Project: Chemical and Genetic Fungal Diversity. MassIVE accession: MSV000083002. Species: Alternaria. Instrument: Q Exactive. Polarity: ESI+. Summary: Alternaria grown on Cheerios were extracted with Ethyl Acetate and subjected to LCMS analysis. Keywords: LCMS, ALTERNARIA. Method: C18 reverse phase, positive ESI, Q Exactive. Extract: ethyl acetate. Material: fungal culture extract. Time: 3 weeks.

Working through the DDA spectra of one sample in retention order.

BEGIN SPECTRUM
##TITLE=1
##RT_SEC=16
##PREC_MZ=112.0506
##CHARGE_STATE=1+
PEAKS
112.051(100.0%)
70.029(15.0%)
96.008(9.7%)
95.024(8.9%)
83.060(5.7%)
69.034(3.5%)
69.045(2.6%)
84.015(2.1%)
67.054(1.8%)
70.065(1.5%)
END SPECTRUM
Likely formula C4H5N3O ([M+H]+, ion C4H6N3O+). Likely class: Diazines.
Fragment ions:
- m/z 112.051 C4H6N3O+ precursor
- m/z 95.024 C4H3N2O+ loss of NH3
- m/z 70.029 C3H4NO+ loss of CH2N2
- m/z 69.045 C3H5N2+ loss of HNCO
Structure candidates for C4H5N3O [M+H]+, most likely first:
- Isocytosine, Nc1nc(=O)cc[nH]1 (0.35)
- Cytosine, N=c1ccnc(O)[nH]1 (0.13)
- 1,3-dihydro-1,3,5-triazepin-2-one, O=C1NC=CN=CN1 (0.07)
- none of these (0.45)

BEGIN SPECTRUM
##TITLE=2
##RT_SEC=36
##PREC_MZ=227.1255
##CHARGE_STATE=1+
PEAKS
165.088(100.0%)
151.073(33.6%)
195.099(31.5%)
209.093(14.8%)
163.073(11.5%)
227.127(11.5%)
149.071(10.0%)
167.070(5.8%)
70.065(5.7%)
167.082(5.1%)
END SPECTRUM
Ion formula C10H20NaO4+; adduct and structure open. This ion alone may not settle the call.
Fragment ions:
- m/z 227.127 C10H20NaO4+ precursor
- m/z 195.099 C9H16NaO3+ loss of CH4O
- m/z 165.088 C8H14NaO2+ loss of C2H6O2
- m/z 151.073 C7H12NaO2+ loss of C3H8O2

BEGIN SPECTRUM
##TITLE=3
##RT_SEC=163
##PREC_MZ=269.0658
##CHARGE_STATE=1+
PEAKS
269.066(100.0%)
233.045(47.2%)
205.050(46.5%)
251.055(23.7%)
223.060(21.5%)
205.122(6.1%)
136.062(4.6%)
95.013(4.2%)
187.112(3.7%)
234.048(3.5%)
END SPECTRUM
Likely formula C12H12O7 ([M+H]+, ion C12H13O7+).
Fragment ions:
- m/z 269.066 C12H13O7+ precursor
- m/z 251.055 C12H11O6+ loss of H2O
- m/z 233.045 C12H9O5+ loss of 2 H2O
- m/z 223.060 C11H11O5+ loss of CH2O2
- m/z 205.050 C11H9O4+ loss of CH2O2 + H2O
- m/z 95.013 C5H3O2+

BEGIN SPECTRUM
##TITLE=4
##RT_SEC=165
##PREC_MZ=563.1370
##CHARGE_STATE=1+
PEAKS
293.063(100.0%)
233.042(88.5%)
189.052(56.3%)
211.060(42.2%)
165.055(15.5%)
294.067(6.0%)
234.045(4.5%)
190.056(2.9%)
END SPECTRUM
Ion formula C24H28NaO14+; adduct and structure open.
Fragment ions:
- m/z 293.063 C12H14NaO7+
- m/z 233.042 C10H10NaO5+
- m/z 211.060 C10H11O5+
- m/z 189.052 C9H10NaO3+
- m/z 165.055 C9H9O3+

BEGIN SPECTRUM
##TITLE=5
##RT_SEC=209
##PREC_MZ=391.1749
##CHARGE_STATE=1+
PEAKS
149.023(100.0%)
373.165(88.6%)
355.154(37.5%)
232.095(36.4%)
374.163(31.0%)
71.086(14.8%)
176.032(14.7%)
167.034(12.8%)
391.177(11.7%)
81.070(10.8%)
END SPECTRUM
Likely formula C21H26O7 ([M+H]+, ion C21H27O7+).
Fragment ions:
- m/z 391.177 C21H27O7+ precursor
- m/z 373.165 C21H25O6+ loss of H2O
- m/z 355.154 C21H23O5+ loss of 2 H2O
- m/z 167.034 C8H7O4+
- m/z 149.023 C8H5O3+
- m/z 81.070 C6H9+
- m/z 71.086 C5H11+

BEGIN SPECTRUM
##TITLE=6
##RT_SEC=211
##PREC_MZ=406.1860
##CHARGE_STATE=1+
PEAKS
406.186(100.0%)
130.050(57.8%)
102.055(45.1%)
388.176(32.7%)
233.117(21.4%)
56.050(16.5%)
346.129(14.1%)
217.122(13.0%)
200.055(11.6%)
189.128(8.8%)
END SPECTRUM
Likely formula C21H27NO7 ([M+H]+, ion C21H28NO7+).
Fragment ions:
- m/z 406.186 C21H28NO7+ precursor
- m/z 388.176 C21H26NO6+ loss of H2O
- m/z 346.129 C18H20NO6+ loss of C3H8O
- m/z 233.117 C14H17O3+
- m/z 217.122 C14H17O2+
- m/z 200.055 C8H10NO5+
- m/z 189.128 C13H17O+
- m/z 130.050 C5H8NO3+
- m/z 102.055 C4H8NO2+
- m/z 56.050 C3H6N+

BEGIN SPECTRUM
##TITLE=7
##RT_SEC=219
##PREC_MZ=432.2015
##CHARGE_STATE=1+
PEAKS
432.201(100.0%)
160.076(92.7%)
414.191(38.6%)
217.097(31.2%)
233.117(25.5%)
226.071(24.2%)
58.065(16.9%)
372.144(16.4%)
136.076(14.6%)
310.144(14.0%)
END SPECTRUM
Ion formula C23H30NO7+; adduct and structure open.
Fragment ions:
- m/z 432.201 C23H30NO7+ precursor
- m/z 414.191 C23H28NO6+ loss of H2O
- m/z 372.144 C20H22NO6+ loss of C3H8O
- m/z 310.144 C19H20NO3+
- m/z 233.117 C14H17O3+
- m/z 226.071 C10H12NO5+
- m/z 160.076 C10H10NO+
- m/z 136.076 C8H10NO+
- m/z 58.065 C3H8N+

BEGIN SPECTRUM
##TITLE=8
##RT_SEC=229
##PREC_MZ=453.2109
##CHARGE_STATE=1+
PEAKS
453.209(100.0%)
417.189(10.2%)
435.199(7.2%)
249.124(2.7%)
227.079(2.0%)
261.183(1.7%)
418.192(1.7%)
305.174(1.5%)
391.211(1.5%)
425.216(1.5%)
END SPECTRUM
Likely formula C22H30N4O5 ([M+Na]+, ion C22H30N4NaO5+). Likely class: Carboxylic acids and derivatives. This ion alone may not settle the call.
Fragment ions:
- m/z 453.209 C22H30N4NaO5+ precursor
- m/z 425.216 C21H30N4NaO4+ loss of CO
- m/z 391.211 C21H28N4NaO2+ loss of CH2O3
- m/z 261.183 C15H26NaO2+
- m/z 249.124 C13H17N2O3+
- m/z 227.079 C11H12N2NaO2+

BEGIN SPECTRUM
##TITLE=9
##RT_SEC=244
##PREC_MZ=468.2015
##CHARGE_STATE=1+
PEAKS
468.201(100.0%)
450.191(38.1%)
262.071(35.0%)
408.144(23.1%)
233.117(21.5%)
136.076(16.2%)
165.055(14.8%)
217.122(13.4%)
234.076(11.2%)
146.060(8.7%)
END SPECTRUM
Ion formula C26H30NO7+; adduct and structure open.
Fragment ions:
- m/z 468.201 C26H30NO7+ precursor
- m/z 450.191 C26H28NO6+ loss of H2O
- m/z 408.144 C23H22NO6+ loss of C3H8O
- m/z 262.071 C13H12NO5+
- m/z 234.076 C12H12NO4+
- m/z 233.117 C14H17O3+
- m/z 217.122 C14H17O2+
- m/z 165.055 C9H9O3+
- m/z 146.060 C9H8NO+
- m/z 136.076 C8H10NO+

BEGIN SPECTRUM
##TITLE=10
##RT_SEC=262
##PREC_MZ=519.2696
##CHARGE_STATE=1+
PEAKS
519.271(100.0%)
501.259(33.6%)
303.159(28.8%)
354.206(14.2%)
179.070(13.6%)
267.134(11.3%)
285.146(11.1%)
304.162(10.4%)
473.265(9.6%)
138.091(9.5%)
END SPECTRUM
Likely formula C27H38N2O8 ([M+H]+, ion C27H39N2O8+).
Fragment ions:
- m/z 519.271 C27H39N2O8+ precursor
- m/z 501.259 C27H37N2O7+ loss of H2O
- m/z 473.265 C26H37N2O6+ loss of CH2O2
- m/z 354.206 C22H28NO3+
- m/z 303.159 C18H23O4+
- m/z 267.134 C13H19N2O4+
- m/z 179.070 C10H11O3+
- m/z 138.091 C8H12NO+

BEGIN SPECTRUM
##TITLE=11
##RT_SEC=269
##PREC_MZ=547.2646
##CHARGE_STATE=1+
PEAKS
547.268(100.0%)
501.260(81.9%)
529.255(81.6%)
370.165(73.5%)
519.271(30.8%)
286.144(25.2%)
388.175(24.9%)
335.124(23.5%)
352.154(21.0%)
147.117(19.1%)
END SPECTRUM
Best ion formula, uncertain: C28H39N2O9+.
Fragment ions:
- m/z 547.268 C28H39N2O9+ precursor
- m/z 529.255 C28H37N2O8+ loss of H2O
- m/z 519.271 C27H39N2O8+ loss of CO
- m/z 501.260 C27H37N2O7+ loss of CH2O2
- m/z 388.175 C21H26NO6+
- m/z 370.165 C21H24NO5+
- m/z 352.154 C21H22NO4+
- m/z 335.124 C16H19N2O6+
- m/z 286.144 C17H20NO3+
- m/z 147.117 C11H15+

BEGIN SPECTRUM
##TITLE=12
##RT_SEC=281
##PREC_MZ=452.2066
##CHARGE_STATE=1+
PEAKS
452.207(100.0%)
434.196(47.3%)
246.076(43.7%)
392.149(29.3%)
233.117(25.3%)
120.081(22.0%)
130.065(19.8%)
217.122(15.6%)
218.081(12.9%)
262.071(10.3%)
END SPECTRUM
Ion formula C26H30NO6+; adduct and structure open.
Fragment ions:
- m/z 452.207 C26H30NO6+ precursor
- m/z 434.196 C26H28NO5+ loss of H2O
- m/z 392.149 C23H22NO5+ loss of C3H8O
- m/z 262.071 C13H12NO5+
- m/z 246.076 C13H12NO4+
- m/z 233.117 C14H17O3+
- m/z 218.081 C12H12NO3+
- m/z 217.122 C14H17O2+
- m/z 130.065 C9H8N+
- m/z 120.081 C8H10N+

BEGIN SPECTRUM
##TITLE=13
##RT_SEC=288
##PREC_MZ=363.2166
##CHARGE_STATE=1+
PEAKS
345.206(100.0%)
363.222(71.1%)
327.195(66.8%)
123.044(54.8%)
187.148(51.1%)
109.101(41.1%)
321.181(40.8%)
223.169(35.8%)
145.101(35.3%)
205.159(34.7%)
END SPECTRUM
Unassigned.

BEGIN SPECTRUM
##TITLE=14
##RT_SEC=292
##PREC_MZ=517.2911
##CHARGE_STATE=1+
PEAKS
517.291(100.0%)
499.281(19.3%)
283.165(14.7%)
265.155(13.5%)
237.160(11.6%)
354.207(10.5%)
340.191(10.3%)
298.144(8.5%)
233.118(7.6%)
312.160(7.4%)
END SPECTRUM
Likely formula C28H40N2O7 ([M+H]+, ion C28H41N2O7+).
Fragment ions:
- m/z 517.291 C28H41N2O7+ precursor
- m/z 499.281 C28H39N2O6+ loss of H2O
- m/z 354.207 C22H28NO3+
- m/z 340.191 C21H26NO3+
- m/z 312.160 C19H22NO3+
- m/z 298.144 C18H20NO3+
- m/z 283.165 C14H23N2O4+
- m/z 265.155 C14H21N2O3+
- m/z 237.160 C13H21N2O2+
- m/z 233.118 C14H17O3+

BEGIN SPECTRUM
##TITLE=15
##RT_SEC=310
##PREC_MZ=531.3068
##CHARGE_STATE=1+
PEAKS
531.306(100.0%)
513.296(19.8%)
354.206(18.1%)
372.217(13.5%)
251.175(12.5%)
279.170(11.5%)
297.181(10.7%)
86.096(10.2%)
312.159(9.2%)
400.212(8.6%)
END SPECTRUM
Likely formula C29H42N2O7 ([M+H]+, ion C29H43N2O7+).
Fragment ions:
- m/z 531.306 C29H43N2O7+ precursor
- m/z 513.296 C29H41N2O6+ loss of H2O
- m/z 400.212 C23H30NO5+
- m/z 372.217 C22H30NO4+
- m/z 354.206 C22H28NO3+
- m/z 312.159 C19H22NO3+
- m/z 297.181 C15H25N2O4+
- m/z 279.170 C15H23N2O3+
- m/z 251.175 C14H23N2O2+
- m/z 86.096 C5H12N+

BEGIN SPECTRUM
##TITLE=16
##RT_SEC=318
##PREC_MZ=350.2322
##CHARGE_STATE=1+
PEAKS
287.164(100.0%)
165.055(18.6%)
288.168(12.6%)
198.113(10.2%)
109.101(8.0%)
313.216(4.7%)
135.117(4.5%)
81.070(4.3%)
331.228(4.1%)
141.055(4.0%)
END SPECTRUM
Ion formula C20H32NO4+; adduct and structure open. This ion alone may not settle the call.
Fragment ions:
- m/z 287.164 C18H23O3+ loss of C2H9NO
- m/z 198.113 C10H16NO3+
- m/z 165.055 C9H9O3+
- m/z 135.117 C10H15+
- m/z 109.101 C8H13+
- m/z 81.070 C6H9+

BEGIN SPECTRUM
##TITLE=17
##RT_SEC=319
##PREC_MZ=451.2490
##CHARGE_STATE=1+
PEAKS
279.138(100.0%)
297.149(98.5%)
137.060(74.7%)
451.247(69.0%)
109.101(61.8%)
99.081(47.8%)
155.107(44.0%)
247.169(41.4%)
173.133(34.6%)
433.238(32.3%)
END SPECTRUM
Ion formula C28H35O5+; adduct and structure open.
Fragment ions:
- m/z 451.247 C28H35O5+ precursor
- m/z 433.238 C28H33O4+ loss of H2O
- m/z 297.149 C19H21O3+
- m/z 279.138 C19H19O2+
- m/z 247.169 C16H23O2+
- m/z 173.133 C13H17+
- m/z 155.107 C9H15O2+
- m/z 137.060 C8H9O2+
- m/z 109.101 C8H13+
- m/z 99.081 C6H11O+

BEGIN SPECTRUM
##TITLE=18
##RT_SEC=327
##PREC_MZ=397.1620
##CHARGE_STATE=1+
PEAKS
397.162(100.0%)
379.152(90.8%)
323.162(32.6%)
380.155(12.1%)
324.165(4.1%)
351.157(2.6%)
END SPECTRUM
Likely formula C21H26O6 ([M+Na]+, ion C21H26NaO6+).
Fragment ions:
- m/z 397.162 C21H26NaO6+ precursor
- m/z 379.152 C21H24NaO5+ loss of H2O
- m/z 323.162 C19H24NaO3+ loss of C2H2O3
Structure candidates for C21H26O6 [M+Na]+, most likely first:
- Ganotheaecoloid F, CC1=C(CCC(=CC(=O)c2cc(O)ccc2O)C(=O)O)C(C)(C)C(O)CC1 (0.16)
- Cochlearol O, CC1(C)C(O)CC=C2CC(CC(=O)c3cc(O)ccc3O)(C(=O)O)CCC21 (0.05)
- none of these (0.79)

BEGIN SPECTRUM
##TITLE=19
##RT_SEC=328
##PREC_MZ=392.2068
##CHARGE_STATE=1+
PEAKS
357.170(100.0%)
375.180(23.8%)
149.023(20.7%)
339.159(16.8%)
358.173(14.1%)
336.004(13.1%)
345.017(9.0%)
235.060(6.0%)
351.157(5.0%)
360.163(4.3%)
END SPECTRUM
Likely formula C21H26O6 ([M+NH4]+, ion C21H30NO6+).
Fragment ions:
- m/z 375.180 C21H27O6+ loss of NH3
- m/z 357.170 C21H25O5+ loss of H2O + NH3
- m/z 339.159 C21H23O4+ loss of 2 H2O + NH3
- m/z 235.060 C12H11O5+
- m/z 149.023 C8H5O3+

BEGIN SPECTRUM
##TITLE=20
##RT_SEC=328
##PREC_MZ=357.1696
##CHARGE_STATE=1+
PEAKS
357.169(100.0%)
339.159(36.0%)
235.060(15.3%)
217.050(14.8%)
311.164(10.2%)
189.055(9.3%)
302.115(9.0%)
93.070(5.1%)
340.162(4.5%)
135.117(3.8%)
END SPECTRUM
Ion formula C21H25O5+; adduct and structure open.
Fragment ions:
- m/z 357.169 C21H25O5+ precursor
- m/z 339.159 C21H23O4+ loss of H2O
- m/z 311.164 C20H23O3+ loss of CH2O2
- m/z 302.115 C17H18O5+•
- m/z 235.060 C12H11O5+
- m/z 217.050 C12H9O4+
- m/z 189.055 C11H9O3+
- m/z 135.117 C10H15+
- m/z 93.070 C7H9+

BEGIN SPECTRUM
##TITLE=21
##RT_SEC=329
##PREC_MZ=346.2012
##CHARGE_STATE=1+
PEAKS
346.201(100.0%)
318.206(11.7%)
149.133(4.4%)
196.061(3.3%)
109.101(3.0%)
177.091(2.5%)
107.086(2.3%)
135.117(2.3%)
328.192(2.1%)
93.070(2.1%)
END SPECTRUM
Ion formula C20H28NO4+; adduct and structure open.
Fragment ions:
- m/z 346.201 C20H28NO4+ precursor
- m/z 328.192 C20H26NO3+ loss of H2O
- m/z 318.206 C19H28NO3+ loss of CO
- m/z 196.061 C9H10NO4+
- m/z 177.091 C11H13O2+
- m/z 149.133 C11H17+
- m/z 135.117 C10H15+
- m/z 109.101 C8H13+
- m/z 107.086 C8H11+
- m/z 93.070 C7H9+

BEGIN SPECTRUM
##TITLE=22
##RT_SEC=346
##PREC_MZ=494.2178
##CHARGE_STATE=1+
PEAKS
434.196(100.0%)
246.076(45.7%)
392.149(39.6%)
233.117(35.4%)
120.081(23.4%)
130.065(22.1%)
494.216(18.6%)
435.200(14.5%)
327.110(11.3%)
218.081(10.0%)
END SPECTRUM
Ion formula C28H32NO7+; adduct and structure open.
Fragment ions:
- m/z 494.216 C28H32NO7+ precursor
- m/z 434.196 C26H28NO5+ loss of C2H4O2
- m/z 392.149 C23H22NO5+
- m/z 327.110 C18H17NO5+•
- m/z 246.076 C13H12NO4+
- m/z 233.117 C14H17O3+
- m/z 218.081 C12H12NO3+
- m/z 130.065 C9H8N+
- m/z 120.081 C8H10N+

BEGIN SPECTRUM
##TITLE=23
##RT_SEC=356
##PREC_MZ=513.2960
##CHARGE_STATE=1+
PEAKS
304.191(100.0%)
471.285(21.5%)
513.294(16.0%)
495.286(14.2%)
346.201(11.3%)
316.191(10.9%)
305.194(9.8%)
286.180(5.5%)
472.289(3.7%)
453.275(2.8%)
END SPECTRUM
Ion formula C29H41N2O6+; adduct and structure open.
Fragment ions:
- m/z 513.294 C29H41N2O6+ precursor
- m/z 495.286 C29H39N2O5+ loss of H2O
- m/z 471.285 C27H39N2O5+ loss of C2H2O
- m/z 346.201 C20H28NO4+
- m/z 316.191 C19H26NO3+
- m/z 304.191 C18H26NO3+
- m/z 286.180 C18H24NO2+

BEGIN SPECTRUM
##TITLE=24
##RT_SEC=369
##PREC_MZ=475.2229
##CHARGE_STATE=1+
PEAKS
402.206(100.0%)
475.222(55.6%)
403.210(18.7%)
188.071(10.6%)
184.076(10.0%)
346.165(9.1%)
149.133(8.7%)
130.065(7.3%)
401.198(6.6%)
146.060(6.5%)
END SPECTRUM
Likely formula C28H30N2O5 ([M+H]+, ion C28H31N2O5+).
Fragment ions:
- m/z 475.222 C28H31N2O5+ precursor
- m/z 402.206 C26H28NO3+ loss of C2H3NO2
- m/z 346.165 C19H24NO5+
- m/z 188.071 C11H10NO2+
- m/z 184.076 C12H10NO+
- m/z 149.133 C11H17+
- m/z 146.060 C9H8NO+
- m/z 130.065 C9H8N+

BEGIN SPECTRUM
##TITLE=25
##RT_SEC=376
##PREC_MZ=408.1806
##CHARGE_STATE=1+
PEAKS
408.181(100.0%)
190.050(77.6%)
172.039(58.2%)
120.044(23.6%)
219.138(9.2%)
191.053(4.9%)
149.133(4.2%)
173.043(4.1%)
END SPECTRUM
Best ion formula, uncertain: C24H26NO5+.
Fragment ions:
- m/z 408.181 C24H26NO5+ precursor
- m/z 219.138 C14H19O2+
- m/z 190.050 C10H8NO3+
- m/z 172.039 C10H6NO2+
- m/z 149.133 C11H17+
- m/z 120.044 C7H6NO+

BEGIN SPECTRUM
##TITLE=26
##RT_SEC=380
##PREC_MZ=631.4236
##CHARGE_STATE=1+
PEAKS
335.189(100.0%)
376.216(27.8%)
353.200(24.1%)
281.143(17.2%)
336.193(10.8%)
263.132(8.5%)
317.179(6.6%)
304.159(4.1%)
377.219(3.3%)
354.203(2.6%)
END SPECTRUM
Unknown.

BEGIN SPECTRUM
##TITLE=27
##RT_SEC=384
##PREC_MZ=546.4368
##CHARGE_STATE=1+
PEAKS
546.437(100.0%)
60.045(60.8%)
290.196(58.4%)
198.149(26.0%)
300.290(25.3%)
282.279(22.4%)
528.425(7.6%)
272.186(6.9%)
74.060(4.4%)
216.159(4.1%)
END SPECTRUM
Likely formula C30H59NO7 ([M+H]+, ion C30H60NO7+).
Fragment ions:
- m/z 546.437 C30H60NO7+ precursor
- m/z 528.425 C30H58NO6+ loss of H2O
- m/z 300.290 C18H38NO2+
- m/z 290.196 C14H28NO5+
- m/z 282.279 C18H36NO+
- m/z 272.186 C14H26NO4+
- m/z 216.159 C11H22NO3+
- m/z 198.149 C11H20NO2+
- m/z 74.060 C3H8NO+
- m/z 60.045 C2H6NO+

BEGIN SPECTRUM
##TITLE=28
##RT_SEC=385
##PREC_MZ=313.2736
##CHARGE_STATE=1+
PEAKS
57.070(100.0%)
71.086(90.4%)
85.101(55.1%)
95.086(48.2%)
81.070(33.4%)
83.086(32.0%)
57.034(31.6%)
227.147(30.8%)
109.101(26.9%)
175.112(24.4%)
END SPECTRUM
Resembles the [M+H-H2O]+ spectrum of MG 14:0 (m/z 285.2424); the precursor differs by +C2H4. That gives C19H37O3+. Suggests C2H4 more (chain two carbons longer, or two methyls). The scaffold is a hypothesis.
Fragment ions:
- m/z 109.101 C8H13+
- m/z 95.086 C7H11+
- m/z 85.101 C6H13+
- m/z 83.086 C6H11+
- m/z 81.070 C6H9+
- m/z 71.086 C5H11+
- m/z 57.070 C4H9+
- m/z 57.034 C3H5O+

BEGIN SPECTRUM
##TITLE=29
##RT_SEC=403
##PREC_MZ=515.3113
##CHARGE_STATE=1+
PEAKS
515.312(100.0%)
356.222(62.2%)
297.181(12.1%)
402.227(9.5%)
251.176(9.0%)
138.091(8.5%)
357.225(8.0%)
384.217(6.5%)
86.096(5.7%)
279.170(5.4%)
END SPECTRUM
Best ion formula, uncertain: C29H43N2O6+. Likely class: Carboxylic acids and derivatives.
Fragment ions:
- m/z 515.312 C29H43N2O6+ precursor
- m/z 402.227 C23H32NO5+
- m/z 384.217 C23H30NO4+
- m/z 356.222 C22H30NO3+
- m/z 297.181 C15H25N2O4+
- m/z 279.170 C15H23N2O3+
- m/z 251.176 C14H23N2O2+
- m/z 138.091 C8H12NO+
- m/z 86.096 C5H12N+

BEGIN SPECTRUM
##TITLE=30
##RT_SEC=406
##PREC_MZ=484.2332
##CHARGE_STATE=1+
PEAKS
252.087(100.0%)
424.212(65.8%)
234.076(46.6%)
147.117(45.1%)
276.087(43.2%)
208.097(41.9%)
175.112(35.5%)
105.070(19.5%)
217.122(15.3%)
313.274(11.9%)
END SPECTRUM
Ion formula C27H34NO7+; adduct and structure open.
Fragment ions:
- m/z 424.212 C25H30NO5+ loss of C2H4O2
- m/z 276.087 C14H14NO5+
- m/z 252.087 C12H14NO5+
- m/z 234.076 C12H12NO4+
- m/z 217.122 C14H17O2+
- m/z 208.097 C11H14NO3+
- m/z 175.112 C12H15O+
- m/z 147.117 C11H15+
- m/z 105.070 C8H9+

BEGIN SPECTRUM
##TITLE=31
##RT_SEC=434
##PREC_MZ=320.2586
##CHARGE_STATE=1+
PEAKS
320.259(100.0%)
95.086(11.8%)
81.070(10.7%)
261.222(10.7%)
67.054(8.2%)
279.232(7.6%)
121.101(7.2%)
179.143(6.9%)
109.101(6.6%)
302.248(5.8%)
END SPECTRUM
Ion formula C20H34NO2+; adduct and structure open.
Fragment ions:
- m/z 320.259 C20H34NO2+ precursor
- m/z 302.248 C20H32NO+ loss of H2O
- m/z 279.232 C18H31O2+ loss of C2H3N
- m/z 261.222 C18H29O+ loss of C2H5NO
- m/z 179.143 C12H19O+
- m/z 109.101 C8H13+
- m/z 95.086 C7H11+
- m/z 81.070 C6H9+
- m/z 67.054 C5H7+

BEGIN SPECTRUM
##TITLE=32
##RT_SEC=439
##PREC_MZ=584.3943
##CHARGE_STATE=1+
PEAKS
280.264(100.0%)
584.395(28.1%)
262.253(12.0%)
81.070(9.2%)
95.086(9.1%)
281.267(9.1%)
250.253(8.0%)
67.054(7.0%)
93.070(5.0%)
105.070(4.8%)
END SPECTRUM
Ion formula C35H54NO6+; adduct and structure open.
Fragment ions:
- m/z 584.395 C35H54NO6+ precursor
- m/z 280.264 C18H34NO+
- m/z 262.253 C18H32N+
- m/z 250.253 C17H32N+
- m/z 105.070 C8H9+
- m/z 95.086 C7H11+
- m/z 93.070 C7H9+
- m/z 81.070 C6H9+
- m/z 67.054 C5H7+

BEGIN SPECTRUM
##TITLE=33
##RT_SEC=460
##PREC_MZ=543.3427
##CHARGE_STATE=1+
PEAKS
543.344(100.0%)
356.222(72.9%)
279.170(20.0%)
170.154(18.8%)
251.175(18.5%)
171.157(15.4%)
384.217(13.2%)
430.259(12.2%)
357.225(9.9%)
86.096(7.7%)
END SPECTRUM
Ion formula C31H47N2O6+; adduct and structure open. This ion alone may not settle the call.
Fragment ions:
- m/z 543.344 C31H47N2O6+ precursor
- m/z 430.259 C25H36NO5+
- m/z 384.217 C23H30NO4+
- m/z 356.222 C22H30NO3+
- m/z 279.170 C15H23N2O3+
- m/z 251.175 C14H23N2O2+
- m/z 170.154 C10H20NO+
- m/z 86.096 C5H12N+

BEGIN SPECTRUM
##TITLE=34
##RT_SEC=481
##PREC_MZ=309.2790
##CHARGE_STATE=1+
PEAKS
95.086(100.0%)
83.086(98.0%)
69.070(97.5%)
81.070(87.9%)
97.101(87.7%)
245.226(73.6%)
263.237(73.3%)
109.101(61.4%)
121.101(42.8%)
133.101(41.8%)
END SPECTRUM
Likely formula C20H36O2 ([M+H]+, ion C20H37O2+). Likely class: Fatty Acyls.
Fragment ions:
- m/z 263.237 C18H31O+ loss of C2H6O
- m/z 245.226 C18H29+ loss of C2H8O2
- m/z 133.101 C10H13+
- m/z 109.101 C8H13+
- m/z 97.101 C7H13+
- m/z 95.086 C7H11+
- m/z 83.086 C6H11+
- m/z 81.070 C6H9+
- m/z 69.070 C5H9+

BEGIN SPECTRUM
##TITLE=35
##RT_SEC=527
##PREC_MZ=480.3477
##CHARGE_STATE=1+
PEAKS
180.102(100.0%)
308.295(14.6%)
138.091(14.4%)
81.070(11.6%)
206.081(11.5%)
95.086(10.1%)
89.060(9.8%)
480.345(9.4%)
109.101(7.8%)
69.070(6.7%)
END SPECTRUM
Formula C31H45NO3 ([M+H]+), rings plus double bonds: 10. No structure assigned.
Fragment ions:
- m/z 480.345 C31H46NO3+ precursor
- m/z 308.295 C20H38NO+
- m/z 206.081 C11H12NO3+
- m/z 180.102 C10H14NO2+
- m/z 138.091 C8H12NO+
- m/z 109.101 C8H13+
- m/z 95.086 C7H11+
- m/z 81.070 C6H9+
- m/z 69.070 C5H9+

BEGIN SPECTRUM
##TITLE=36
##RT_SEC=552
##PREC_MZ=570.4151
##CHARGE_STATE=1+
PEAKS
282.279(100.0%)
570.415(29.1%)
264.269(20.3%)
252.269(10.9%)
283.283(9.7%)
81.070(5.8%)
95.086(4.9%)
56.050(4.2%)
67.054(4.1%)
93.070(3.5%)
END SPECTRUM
Ion formula C35H56NO5+; adduct and structure open.
Fragment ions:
- m/z 570.415 C35H56NO5+ precursor
- m/z 282.279 C18H36NO+
- m/z 264.269 C18H34N+
- m/z 252.269 C17H34N+
- m/z 95.086 C7H11+
- m/z 81.070 C6H9+
- m/z 67.054 C5H7+
- m/z 56.050 C3H6N+

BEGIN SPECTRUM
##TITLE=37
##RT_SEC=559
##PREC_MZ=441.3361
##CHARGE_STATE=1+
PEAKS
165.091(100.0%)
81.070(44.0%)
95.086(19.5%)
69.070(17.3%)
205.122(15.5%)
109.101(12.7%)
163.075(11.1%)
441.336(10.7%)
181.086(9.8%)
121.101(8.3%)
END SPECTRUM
Level 3: related to the [M+H]+ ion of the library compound, CC(C)=CCCC(C)=CCCC(C)=CCC=C(C)CCc1cc(O)cc(O)c1O, with +C3H6 (+42.0470 Da). Ion C29H45O3+, neutral C29H44O3. The formula is firmer than the structure.
Fragment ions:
- m/z 441.336 C29H45O3+ precursor
- m/z 205.122 C13H17O2+
- m/z 165.091 C10H13O2+
- m/z 163.075 C10H11O2+
- m/z 109.101 C8H13+
- m/z 95.086 C7H11+
- m/z 81.070 C6H9+

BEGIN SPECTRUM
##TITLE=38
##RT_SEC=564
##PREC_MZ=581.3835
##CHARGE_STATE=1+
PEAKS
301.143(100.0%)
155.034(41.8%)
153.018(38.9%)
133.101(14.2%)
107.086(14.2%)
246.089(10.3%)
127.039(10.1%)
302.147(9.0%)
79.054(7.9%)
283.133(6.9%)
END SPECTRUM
Best ion formula, uncertain: C36H53O6+.
Fragment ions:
- m/z 301.143 C18H21O4+
- m/z 283.133 C18H19O3+
- m/z 246.089 C14H14O4+•
- m/z 155.034 C7H7O4+
- m/z 153.018 C7H5O4+
- m/z 133.101 C10H13+
- m/z 127.039 C6H7O3+
- m/z 107.086 C8H11+
- m/z 79.054 C6H7+
